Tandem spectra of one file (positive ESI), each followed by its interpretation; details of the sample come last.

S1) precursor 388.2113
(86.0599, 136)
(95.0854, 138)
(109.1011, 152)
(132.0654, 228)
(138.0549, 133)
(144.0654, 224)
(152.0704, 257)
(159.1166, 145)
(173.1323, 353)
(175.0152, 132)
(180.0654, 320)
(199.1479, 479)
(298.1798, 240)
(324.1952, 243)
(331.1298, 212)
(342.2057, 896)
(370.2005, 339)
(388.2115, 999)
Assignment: Best ion formula, uncertain: C22H30NO5+. (p = 0.81). It comes off at 5.7 min.

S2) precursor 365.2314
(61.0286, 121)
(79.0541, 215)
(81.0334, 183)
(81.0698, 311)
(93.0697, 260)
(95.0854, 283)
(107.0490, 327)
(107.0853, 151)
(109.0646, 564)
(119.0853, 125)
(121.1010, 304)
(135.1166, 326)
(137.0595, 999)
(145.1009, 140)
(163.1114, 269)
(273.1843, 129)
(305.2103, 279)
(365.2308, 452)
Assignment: Ion formula C21H33O5+; adduct and structure open. (p = 0.98). It comes off at 5.7 min.

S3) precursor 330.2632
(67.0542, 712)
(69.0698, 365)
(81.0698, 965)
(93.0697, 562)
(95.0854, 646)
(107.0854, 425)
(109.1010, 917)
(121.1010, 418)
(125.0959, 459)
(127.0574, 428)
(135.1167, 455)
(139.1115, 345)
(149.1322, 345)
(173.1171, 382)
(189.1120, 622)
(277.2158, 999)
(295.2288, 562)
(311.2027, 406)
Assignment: Fragment formulas: 277.2158 C18H29O2+, 81.0698 C6H9+. Likely formula C18H32O4 ([M+NH4]+, ion C18H36NO4+). (p = 0.96). It comes off at 5.7 min.

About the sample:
Organism or sample type: Alternaria
Acquired on: Q Exactive
Method: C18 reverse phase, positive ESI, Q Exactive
Extract: ethyl acetate
Time: 3 weeks
Material: fungal culture extract
Project: Chemical and Genetic Fungal Diversity
Keywords: LCMS, ALTERNARIA
